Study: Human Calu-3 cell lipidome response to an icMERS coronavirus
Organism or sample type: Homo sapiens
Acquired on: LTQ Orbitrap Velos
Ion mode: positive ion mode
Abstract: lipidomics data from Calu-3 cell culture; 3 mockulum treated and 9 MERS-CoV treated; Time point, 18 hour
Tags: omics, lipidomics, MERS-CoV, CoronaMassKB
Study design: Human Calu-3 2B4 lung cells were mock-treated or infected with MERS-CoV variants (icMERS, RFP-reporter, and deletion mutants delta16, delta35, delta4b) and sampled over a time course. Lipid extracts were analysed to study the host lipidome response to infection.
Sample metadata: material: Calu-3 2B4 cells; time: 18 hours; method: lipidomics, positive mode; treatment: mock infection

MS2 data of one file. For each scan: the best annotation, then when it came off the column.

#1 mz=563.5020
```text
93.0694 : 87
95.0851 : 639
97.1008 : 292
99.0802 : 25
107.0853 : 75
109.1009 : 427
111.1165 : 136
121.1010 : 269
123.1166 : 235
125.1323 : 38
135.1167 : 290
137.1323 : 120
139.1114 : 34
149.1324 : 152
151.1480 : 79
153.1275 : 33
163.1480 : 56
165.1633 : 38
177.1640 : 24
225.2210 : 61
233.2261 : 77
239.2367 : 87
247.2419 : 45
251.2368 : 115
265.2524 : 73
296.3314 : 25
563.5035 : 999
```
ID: The ion is C36H67O4+. Class: Glycerolipids. Elutes at 70.9 min.
Assigned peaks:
563.5035 = C36H67O4+ precursor
265.2524 = C18H33O+
251.2368 = C17H31O+
247.2419 = C18H31+
239.2367 = C16H31O+
233.2261 = C17H29+
225.2210 = C15H29O+
165.1633 = C12H21+
163.1480 = C12H19+
153.1275 = C10H17O+
151.1480 = C11H19+
149.1324 = C11H17+
139.1114 = C9H15O+
137.1323 = C10H17+
135.1167 = C10H15+
125.1323 = C9H17+
123.1166 = C9H15+
121.1010 = C9H13+
111.1165 = C8H15+
109.1009 = C8H13+
107.0853 = C8H11+
97.1008 = C7H13+
95.0851 = C7H11+
93.0694 = C7H9+

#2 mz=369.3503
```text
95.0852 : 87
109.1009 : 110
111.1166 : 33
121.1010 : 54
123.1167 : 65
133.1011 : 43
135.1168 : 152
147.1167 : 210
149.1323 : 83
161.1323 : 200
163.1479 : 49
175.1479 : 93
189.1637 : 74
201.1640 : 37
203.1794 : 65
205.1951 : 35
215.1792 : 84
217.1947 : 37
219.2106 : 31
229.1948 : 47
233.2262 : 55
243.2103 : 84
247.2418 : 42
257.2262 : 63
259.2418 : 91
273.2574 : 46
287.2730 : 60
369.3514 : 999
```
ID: The ion is C27H45+. Class: Steroids and steroid derivatives. Elutes at 74.2 min.
Assigned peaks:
369.3514 = C27H45+ precursor
287.2730 = C21H35+ (C6H10 lost)
273.2574 = C20H33+ (C7H12 lost)
259.2418 = C19H31+
257.2262 = C19H29+
247.2418 = C18H31+
243.2103 = C18H27+
233.2262 = C17H29+
229.1948 = C17H25+
219.2106 = C16H27+
217.1947 = C16H25+
215.1792 = C16H23+
205.1951 = C15H25+
203.1794 = C15H23+
201.1640 = C15H21+
189.1637 = C14H21+
175.1479 = C13H19+
163.1479 = C12H19+
161.1323 = C12H17+
149.1323 = C11H17+
147.1167 = C11H15+
135.1168 = C10H15+
133.1011 = C10H13+
123.1167 = C9H15+
121.1010 = C9H13+
111.1166 = C8H15+
109.1009 = C8H13+
95.0852 = C7H11+

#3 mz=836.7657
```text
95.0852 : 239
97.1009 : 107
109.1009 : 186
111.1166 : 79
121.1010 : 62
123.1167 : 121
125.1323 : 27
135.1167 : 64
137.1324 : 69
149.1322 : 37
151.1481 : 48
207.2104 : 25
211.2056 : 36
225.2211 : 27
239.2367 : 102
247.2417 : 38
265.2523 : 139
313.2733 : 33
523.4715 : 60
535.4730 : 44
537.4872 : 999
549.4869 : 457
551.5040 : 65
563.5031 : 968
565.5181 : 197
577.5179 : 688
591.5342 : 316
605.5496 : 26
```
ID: triacylglycerol; TG 49:1; C52H98O6; [M+NH4]+. Elutes at 70.7 min.
Assigned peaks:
591.5342 = C38H71O4+
577.5179 = C37H69O4+
565.5181 = C36H69O4+
563.5031 = C36H67O4+
551.5040 = C35H67O4+
549.4869 = C35H65O4+
537.4872 = C34H65O4+
535.4730 = C34H63O4+
523.4715 = C33H63O4+
265.2523 = C18H33O+
239.2367 = C16H31O+
151.1481 = C11H19+
137.1324 = C10H17+
135.1167 = C10H15+
123.1167 = C9H15+
121.1010 = C9H13+
111.1166 = C8H15+
109.1009 = C8H13+
97.1009 = C7H13+
95.0852 = C7H11+

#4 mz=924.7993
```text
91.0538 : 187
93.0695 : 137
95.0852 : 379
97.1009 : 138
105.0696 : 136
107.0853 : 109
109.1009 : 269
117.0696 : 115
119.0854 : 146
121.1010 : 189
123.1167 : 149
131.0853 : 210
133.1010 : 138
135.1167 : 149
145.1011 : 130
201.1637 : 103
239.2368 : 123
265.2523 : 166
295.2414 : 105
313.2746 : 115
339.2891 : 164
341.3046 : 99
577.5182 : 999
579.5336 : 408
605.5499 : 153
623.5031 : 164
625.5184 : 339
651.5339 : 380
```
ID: Lipid: TG 56:6 (C59H102O6, [M+NH4]+). Elutes at 70.8 min.
Assigned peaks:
651.5339 = C43H71O4+
625.5184 = C41H69O4+
623.5031 = C41H67O4+
605.5499 = C39H73O4+
579.5336 = C37H71O4+
577.5182 = C37H69O4+
341.3046 = C21H41O3+
339.2891 = C21H39O3+
313.2746 = C19H37O3+
295.2414 = C22H31+
265.2523 = C18H33O+
239.2368 = C16H31O+
201.1637 = C15H21+
145.1011 = C11H13+
135.1167 = C10H15+
133.1010 = C10H13+
131.0853 = C10H11+
123.1167 = C9H15+
121.1010 = C9H13+
119.0854 = C9H11+
117.0696 = C9H9+
109.1009 = C8H13+
107.0853 = C8H11+
105.0696 = C8H9+
97.1009 = C7H13+
95.0852 = C7H11+
93.0695 = C7H9+
91.0538 = C7H7+

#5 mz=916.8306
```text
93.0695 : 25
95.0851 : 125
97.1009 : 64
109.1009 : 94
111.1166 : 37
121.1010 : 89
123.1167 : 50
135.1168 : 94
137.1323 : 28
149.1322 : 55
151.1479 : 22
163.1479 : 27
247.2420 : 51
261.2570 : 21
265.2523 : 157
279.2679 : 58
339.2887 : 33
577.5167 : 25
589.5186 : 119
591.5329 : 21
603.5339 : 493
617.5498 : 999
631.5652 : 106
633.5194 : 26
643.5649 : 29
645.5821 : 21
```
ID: Level 3: TG 55:3 | C58H106O6 | [M+NH4]+. Elutes at 71.7 min.
Assigned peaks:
631.5652 = C41H75O4+
617.5498 = C40H73O4+
603.5339 = C39H71O4+
589.5186 = C38H69O4+
279.2679 = C19H35O+
265.2523 = C18H33O+
247.2420 = C18H31+
149.1322 = C11H17+
135.1168 = C10H15+
123.1167 = C9H15+
121.1010 = C9H13+
109.1009 = C8H13+
97.1009 = C7H13+
95.0851 = C7H11+

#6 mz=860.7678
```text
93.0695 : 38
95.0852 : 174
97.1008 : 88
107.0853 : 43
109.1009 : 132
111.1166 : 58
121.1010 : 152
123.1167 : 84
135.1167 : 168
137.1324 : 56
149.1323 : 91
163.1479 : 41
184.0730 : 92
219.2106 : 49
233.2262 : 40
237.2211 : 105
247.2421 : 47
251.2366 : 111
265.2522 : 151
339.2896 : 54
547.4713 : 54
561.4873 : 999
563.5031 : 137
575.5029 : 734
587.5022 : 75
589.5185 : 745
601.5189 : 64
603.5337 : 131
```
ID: [M+NH4]+ of TG 51:3, C54H98O6 (rule-based lipid annotation). Elutes at 70.2 min.
Assigned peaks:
603.5337 = C39H71O4+
601.5189 = C39H69O4+
589.5185 = C38H69O4+
587.5022 = C38H67O4+
575.5029 = C37H67O4+
563.5031 = C36H67O4+
561.4873 = C36H65O4+
547.4713 = C35H63O4+
339.2896 = C21H39O3+
265.2522 = C18H33O+
251.2366 = C17H31O+
247.2421 = C18H31+
237.2211 = C16H29O+
233.2262 = C17H29+
219.2106 = C16H27+
163.1479 = C12H19+
149.1323 = C11H17+
137.1324 = C10H17+
135.1167 = C10H15+
123.1167 = C9H15+
121.1010 = C9H13+
111.1166 = C8H15+
109.1009 = C8H13+
107.0853 = C8H11+
97.1008 = C7H13+
95.0852 = C7H11+

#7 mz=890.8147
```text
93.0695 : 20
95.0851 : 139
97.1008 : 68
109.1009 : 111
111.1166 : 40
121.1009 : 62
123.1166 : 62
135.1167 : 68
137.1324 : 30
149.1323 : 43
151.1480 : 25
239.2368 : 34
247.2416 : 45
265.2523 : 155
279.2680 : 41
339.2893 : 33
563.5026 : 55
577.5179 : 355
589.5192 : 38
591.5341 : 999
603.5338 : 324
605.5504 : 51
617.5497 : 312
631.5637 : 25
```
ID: triacylglycerol; TG 53:2; C56H104O6; [M+NH4]+. Elutes at 71.5 min.
Assigned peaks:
617.5497 = C40H73O4+
605.5504 = C39H73O4+
603.5338 = C39H71O4+
591.5341 = C38H71O4+
577.5179 = C37H69O4+
563.5026 = C36H67O4+
279.2680 = C19H35O+
265.2523 = C18H33O+
247.2416 = C18H31+
149.1323 = C11H17+
135.1167 = C10H15+
123.1166 = C9H15+
121.1009 = C9H13+
109.1009 = C8H13+
97.1008 = C7H13+
95.0851 = C7H11+

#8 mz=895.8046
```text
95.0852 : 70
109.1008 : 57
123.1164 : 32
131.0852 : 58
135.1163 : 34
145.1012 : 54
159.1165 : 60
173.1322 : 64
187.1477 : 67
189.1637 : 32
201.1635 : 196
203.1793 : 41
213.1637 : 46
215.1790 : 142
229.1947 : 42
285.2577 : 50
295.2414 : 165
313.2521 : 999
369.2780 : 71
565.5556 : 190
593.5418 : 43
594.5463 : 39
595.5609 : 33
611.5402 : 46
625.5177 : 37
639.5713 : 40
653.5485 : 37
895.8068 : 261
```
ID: C59H107O5+; most likely C59H106O5 as [M+H]+. No structure assigned. Class: Glycerolipids. Elutes at 72.3 min.
Assigned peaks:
895.8068 = C59H107O5+ precursor
639.5713 = C43H75O3+
611.5402 = C41H71O3+
565.5556 = C37H73O3+
369.2780 = C25H37O2+
313.2521 = C22H33O+
295.2414 = C22H31+
285.2577 = C21H33+
229.1947 = C17H25+
215.1790 = C16H23+
213.1637 = C16H21+
203.1793 = C15H23+
201.1635 = C15H21+
187.1477 = C14H19+
173.1322 = C13H17+
159.1165 = C12H15+
145.1012 = C11H13+
131.0852 = C10H11+
109.1008 = C8H13+
95.0852 = C7H11+

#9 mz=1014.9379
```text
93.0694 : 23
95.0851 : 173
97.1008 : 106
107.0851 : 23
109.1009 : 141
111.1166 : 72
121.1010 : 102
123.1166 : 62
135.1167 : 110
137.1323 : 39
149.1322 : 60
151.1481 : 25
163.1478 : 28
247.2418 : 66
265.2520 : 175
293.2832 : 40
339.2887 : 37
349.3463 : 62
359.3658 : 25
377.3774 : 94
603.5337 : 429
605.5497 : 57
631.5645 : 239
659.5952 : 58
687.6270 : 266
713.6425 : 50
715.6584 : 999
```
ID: Level 3: TG 62:3 | C65H120O6 | [M+NH4]+. Elutes at 73.6 min.
Assigned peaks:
715.6584 = C47H87O4+
713.6425 = C47H85O4+
687.6270 = C45H83O4+
659.5952 = C43H79O4+
631.5645 = C41H75O4+
605.5497 = C39H73O4+
603.5337 = C39H71O4+
377.3774 = C26H49O+
349.3463 = C24H45O+
265.2520 = C18H33O+
247.2418 = C18H31+
149.1322 = C11H17+
135.1167 = C10H15+
123.1166 = C9H15+
121.1010 = C9H13+
111.1166 = C8H15+
109.1009 = C8H13+
97.1008 = C7H13+
95.0851 = C7H11+

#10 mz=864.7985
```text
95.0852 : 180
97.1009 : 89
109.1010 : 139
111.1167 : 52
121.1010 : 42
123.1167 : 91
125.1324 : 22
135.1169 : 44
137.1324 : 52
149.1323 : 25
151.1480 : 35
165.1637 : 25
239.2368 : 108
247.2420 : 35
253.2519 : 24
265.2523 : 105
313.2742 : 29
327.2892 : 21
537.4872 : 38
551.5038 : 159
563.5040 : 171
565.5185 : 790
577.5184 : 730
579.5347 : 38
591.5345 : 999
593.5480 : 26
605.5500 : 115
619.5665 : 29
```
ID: [M+NH4]+ of TG 51:1, C54H102O6 (rule-based lipid annotation). Elutes at 71.5 min.
Assigned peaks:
605.5500 = C39H73O4+
591.5345 = C38H71O4+
577.5184 = C37H69O4+
565.5185 = C36H69O4+
563.5040 = C36H67O4+
551.5038 = C35H67O4+
265.2523 = C18H33O+
239.2368 = C16H31O+
137.1324 = C10H17+
135.1169 = C10H15+
123.1167 = C9H15+
121.1010 = C9H13+
111.1167 = C8H15+
109.1010 = C8H13+
97.1009 = C7H13+
95.0852 = C7H11+

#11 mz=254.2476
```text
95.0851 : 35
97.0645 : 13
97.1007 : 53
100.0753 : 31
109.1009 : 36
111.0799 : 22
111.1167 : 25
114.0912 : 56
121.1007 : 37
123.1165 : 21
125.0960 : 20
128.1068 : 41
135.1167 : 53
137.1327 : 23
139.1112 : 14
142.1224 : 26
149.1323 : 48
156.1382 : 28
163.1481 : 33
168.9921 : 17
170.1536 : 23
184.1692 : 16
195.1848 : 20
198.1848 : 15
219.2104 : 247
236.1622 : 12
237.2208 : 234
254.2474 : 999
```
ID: The ion is C16H32NO+. Class: Fatty Acyls. Elutes at 89.0 min.
Assigned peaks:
254.2474 = C16H32NO+ precursor
237.2208 = C16H29O+ (NH3 lost)
219.2104 = C16H27+ (H2O + NH3 lost)
198.1848 = C12H24NO+ (C4H8 lost)
184.1692 = C11H22NO+ (C5H10 lost)
170.1536 = C10H20NO+ (C6H12 lost)
156.1382 = C9H18NO+ (C7H14 lost)
142.1224 = C8H16NO+
139.1112 = C9H15O+
137.1327 = C10H17+
135.1167 = C10H15+
128.1068 = C7H14NO+
125.0960 = C8H13O+
123.1165 = C9H15+
121.1007 = C9H13+
114.0912 = C6H12NO+
111.1167 = C8H15+
111.0799 = C7H11O+
109.1009 = C8H13+
100.0753 = C5H10NO+
97.1007 = C7H13+
97.0645 = C6H9O+
95.0851 = C7H11+

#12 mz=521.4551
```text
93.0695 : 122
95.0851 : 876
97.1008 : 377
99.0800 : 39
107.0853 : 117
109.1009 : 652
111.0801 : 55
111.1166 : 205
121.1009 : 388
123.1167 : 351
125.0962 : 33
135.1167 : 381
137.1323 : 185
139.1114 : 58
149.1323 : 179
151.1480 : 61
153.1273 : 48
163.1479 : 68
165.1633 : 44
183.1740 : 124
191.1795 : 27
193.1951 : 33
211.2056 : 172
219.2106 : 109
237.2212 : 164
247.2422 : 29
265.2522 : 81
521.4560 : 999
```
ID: The ion is C33H61O4+. Class: Glycerolipids. Elutes at 69.7 min.
Assigned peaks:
521.4560 = C33H61O4+ precursor
265.2522 = C18H33O+
237.2212 = C16H29O+
219.2106 = C16H27+
211.2056 = C14H27O+
183.1740 = C12H23O+
165.1633 = C12H21+
163.1479 = C12H19+
153.1273 = C10H17O+
151.1480 = C11H19+
149.1323 = C11H17+
139.1114 = C9H15O+
137.1323 = C10H17+
135.1167 = C10H15+
123.1167 = C9H15+
121.1009 = C9H13+
111.1166 = C8H15+
111.0801 = C7H11O+
109.1009 = C8H13+
107.0853 = C8H11+
99.0800 = C6H11O+
97.1008 = C7H13+
95.0851 = C7H11+
93.0695 = C7H9+

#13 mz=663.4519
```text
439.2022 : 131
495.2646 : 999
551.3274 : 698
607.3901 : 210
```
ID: Neutral formula C42H63O4P ([M+H]+); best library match Tris(2,4-di-tert-butylphenyl)phosphate, SMILES O(c1ccc(C(C)(C)C)cc1C(C)(C)C)P(=O)(Oc1ccc(C(C)(C)C)cc1C(C)(C)C)Oc1ccc(C(C)(C)C)cc1C(C)(C)C. Belongs to Organic acids and derivatives > Organic phosphoric acids and derivatives. Elutes at 76.4 min.
Assigned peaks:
607.3901 = C38H56O4P+ (C4H8 lost)
551.3274 = C34H48O4P+
495.2646 = C30H40O4P+
439.2022 = C26H32O4P+

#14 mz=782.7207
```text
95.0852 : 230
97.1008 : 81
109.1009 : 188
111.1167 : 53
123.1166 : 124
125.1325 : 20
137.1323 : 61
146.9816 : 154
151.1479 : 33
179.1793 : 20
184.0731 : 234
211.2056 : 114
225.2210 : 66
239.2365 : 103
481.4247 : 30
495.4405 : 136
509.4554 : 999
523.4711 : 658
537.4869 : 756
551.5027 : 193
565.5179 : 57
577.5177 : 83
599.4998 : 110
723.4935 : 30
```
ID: [M+NH4]+ of TG 45:0, C48H92O6 (rule-based lipid annotation). Elutes at 70.0 min.
Assigned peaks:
565.5179 = C36H69O4+
551.5027 = C35H67O4+
537.4869 = C34H65O4+
523.4711 = C33H63O4+
509.4554 = C32H61O4+
495.4405 = C31H59O4+
239.2365 = C16H31O+
225.2210 = C15H29O+
211.2056 = C14H27O+
137.1323 = C10H17+
123.1166 = C9H15+
111.1167 = C8H15+
109.1009 = C8H13+
97.1008 = C7H13+
95.0852 = C7H11+

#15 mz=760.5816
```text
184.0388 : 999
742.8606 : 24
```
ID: The ion is C42H83NO8P+. Class: Glycerophospholipids. Elutes at 72.5 min.
Assigned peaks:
184.0388 = C11H6NO2+

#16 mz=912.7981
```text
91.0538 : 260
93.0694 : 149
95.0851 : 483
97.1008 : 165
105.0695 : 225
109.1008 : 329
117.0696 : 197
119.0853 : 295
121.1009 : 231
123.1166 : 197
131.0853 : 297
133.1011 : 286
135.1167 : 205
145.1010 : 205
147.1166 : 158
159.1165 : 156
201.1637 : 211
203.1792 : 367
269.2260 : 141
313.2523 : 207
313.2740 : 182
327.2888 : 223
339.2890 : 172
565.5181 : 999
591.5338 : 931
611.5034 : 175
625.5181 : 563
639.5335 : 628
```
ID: triacylglycerol; TG 55:5; C58H102O6; [M+NH4]+. Elutes at 70.8 min.
Assigned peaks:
639.5335 = C42H71O4+
625.5181 = C41H69O4+
611.5034 = C40H67O4+
591.5338 = C38H71O4+
565.5181 = C36H69O4+
339.2890 = C21H39O3+
327.2888 = C20H39O3+
313.2740 = C19H37O3+
313.2523 = C22H33O+
269.2260 = C20H29+
203.1792 = C15H23+
201.1637 = C15H21+
159.1165 = C12H15+
147.1166 = C11H15+
145.1010 = C11H13+
135.1167 = C10H15+
133.1011 = C10H13+
131.0853 = C10H11+
123.1166 = C9H15+
121.1009 = C9H13+
119.0853 = C9H11+
117.0696 = C9H9+
109.1008 = C8H13+
105.0695 = C8H9+
97.1008 = C7H13+
95.0851 = C7H11+
93.0694 = C7H9+
91.0538 = C7H7+

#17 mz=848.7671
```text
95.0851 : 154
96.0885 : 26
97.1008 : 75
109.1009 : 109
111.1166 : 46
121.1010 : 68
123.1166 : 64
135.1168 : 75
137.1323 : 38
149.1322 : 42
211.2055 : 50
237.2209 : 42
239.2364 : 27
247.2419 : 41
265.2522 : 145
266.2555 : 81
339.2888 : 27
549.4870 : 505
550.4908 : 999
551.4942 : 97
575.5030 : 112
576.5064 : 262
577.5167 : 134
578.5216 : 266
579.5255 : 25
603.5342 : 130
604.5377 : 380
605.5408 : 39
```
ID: triacylglycerol; TG 50:2; C53H98O6; [M+NH4]+. Elutes at 70.4 min.
Assigned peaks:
603.5342 = C39H71O4+
577.5167 = C37H69O4+
575.5030 = C37H67O4+
549.4870 = C35H65O4+
265.2522 = C18H33O+
247.2419 = C18H31+
237.2209 = C16H29O+
211.2055 = C14H27O+
149.1322 = C11H17+
135.1168 = C10H15+
123.1166 = C9H15+
121.1010 = C9H13+
111.1166 = C8H15+
109.1009 = C8H13+
97.1008 = C7H13+
95.0851 = C7H11+

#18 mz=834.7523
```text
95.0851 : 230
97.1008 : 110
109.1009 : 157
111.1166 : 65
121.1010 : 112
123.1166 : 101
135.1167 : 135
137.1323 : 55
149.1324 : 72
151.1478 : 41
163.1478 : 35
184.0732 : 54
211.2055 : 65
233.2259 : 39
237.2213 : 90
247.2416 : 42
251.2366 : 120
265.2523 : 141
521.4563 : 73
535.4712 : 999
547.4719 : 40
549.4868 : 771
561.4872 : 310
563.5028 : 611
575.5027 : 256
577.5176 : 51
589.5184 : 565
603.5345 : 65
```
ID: Level 3: TG 49:2 | C52H96O6 | [M+NH4]+. Elutes at 70.1 min.
Assigned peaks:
603.5345 = C39H71O4+
589.5184 = C38H69O4+
577.5176 = C37H69O4+
575.5027 = C37H67O4+
563.5028 = C36H67O4+
561.4872 = C36H65O4+
549.4868 = C35H65O4+
547.4719 = C35H63O4+
535.4712 = C34H63O4+
521.4563 = C33H61O4+
265.2523 = C18H33O+
251.2366 = C17H31O+
247.2416 = C18H31+
237.2213 = C16H29O+
211.2055 = C14H27O+
151.1478 = C11H19+
149.1324 = C11H17+
137.1323 = C10H17+
135.1167 = C10H15+
123.1166 = C9H15+
121.1010 = C9H13+
111.1166 = C8H15+
109.1009 = C8H13+
97.1008 = C7H13+
95.0851 = C7H11+

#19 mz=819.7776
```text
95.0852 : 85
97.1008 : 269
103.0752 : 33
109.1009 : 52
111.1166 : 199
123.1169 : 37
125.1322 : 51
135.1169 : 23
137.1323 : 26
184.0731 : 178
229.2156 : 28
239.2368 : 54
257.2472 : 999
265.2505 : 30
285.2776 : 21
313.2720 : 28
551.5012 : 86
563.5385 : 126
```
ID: C53H103O5+; most likely C53H102O5 as [M+H]+. No structure assigned. Class: Glycerolipids. Elutes at 72.4 min.
Assigned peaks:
563.5385 = C37H71O3+
551.5012 = C35H67O4+
257.2472 = C16H33O2+
239.2368 = C16H31O+
184.0731 = C9H12O4+•
125.1322 = C9H17+
111.1166 = C8H15+
109.1009 = C8H13+
97.1008 = C7H13+
95.0852 = C7H11+

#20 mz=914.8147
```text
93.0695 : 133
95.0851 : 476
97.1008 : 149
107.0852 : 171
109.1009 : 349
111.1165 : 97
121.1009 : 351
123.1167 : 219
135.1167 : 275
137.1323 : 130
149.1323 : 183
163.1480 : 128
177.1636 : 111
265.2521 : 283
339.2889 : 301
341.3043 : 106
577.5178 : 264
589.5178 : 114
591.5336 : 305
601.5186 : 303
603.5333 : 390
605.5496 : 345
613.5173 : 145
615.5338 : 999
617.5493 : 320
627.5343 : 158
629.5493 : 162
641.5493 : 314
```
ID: Lipid: TG 55:4 (C58H104O6, [M+NH4]+). Elutes at 71.2 min.
Assigned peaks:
641.5493 = C42H73O4+
629.5493 = C41H73O4+
627.5343 = C41H71O4+
617.5493 = C40H73O4+
615.5338 = C40H71O4+
613.5173 = C40H69O4+
605.5496 = C39H73O4+
603.5333 = C39H71O4+
601.5186 = C39H69O4+
591.5336 = C38H71O4+
589.5178 = C38H69O4+
577.5178 = C37H69O4+
341.3043 = C21H41O3+
339.2889 = C21H39O3+
265.2521 = C18H33O+
177.1636 = C13H21+
163.1480 = C12H19+
149.1323 = C11H17+
137.1323 = C10H17+
135.1167 = C10H15+
123.1167 = C9H15+
121.1009 = C9H13+
111.1165 = C8H15+
109.1009 = C8H13+
107.0852 = C8H11+
97.1008 = C7H13+
95.0851 = C7H11+
93.0695 = C7H9+

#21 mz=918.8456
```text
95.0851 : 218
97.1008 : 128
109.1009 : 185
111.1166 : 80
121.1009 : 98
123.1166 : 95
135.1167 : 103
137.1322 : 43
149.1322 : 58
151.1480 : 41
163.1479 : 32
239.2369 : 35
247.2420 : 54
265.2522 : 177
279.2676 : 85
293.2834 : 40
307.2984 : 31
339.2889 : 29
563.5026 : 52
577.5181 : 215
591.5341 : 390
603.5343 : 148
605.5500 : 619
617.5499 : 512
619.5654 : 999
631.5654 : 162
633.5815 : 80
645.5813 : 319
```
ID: Lipid: TG 55:2 (C58H108O6, [M+NH4]+). Elutes at 72.2 min.
Assigned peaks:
645.5813 = C42H77O4+
633.5815 = C41H77O4+
631.5654 = C41H75O4+
619.5654 = C40H75O4+
617.5499 = C40H73O4+
605.5500 = C39H73O4+
603.5343 = C39H71O4+
591.5341 = C38H71O4+
577.5181 = C37H69O4+
563.5026 = C36H67O4+
293.2834 = C20H37O+
279.2676 = C19H35O+
265.2522 = C18H33O+
247.2420 = C18H31+
151.1480 = C11H19+
149.1322 = C11H17+
137.1322 = C10H17+
135.1167 = C10H15+
123.1166 = C9H15+
121.1009 = C9H13+
111.1166 = C8H15+
109.1009 = C8H13+
97.1008 = C7H13+
95.0851 = C7H11+

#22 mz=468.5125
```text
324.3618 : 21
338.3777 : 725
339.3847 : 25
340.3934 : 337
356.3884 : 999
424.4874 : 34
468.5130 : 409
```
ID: C31H66NO+; most likely C31H66NO as [M]+. No structure assigned. Elutes at 70.1 min.
Assigned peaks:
468.5130 = C31H66NO+ precursor
356.3884 = C23H50NO+
340.3934 = C23H50N+
338.3777 = C23H48N+
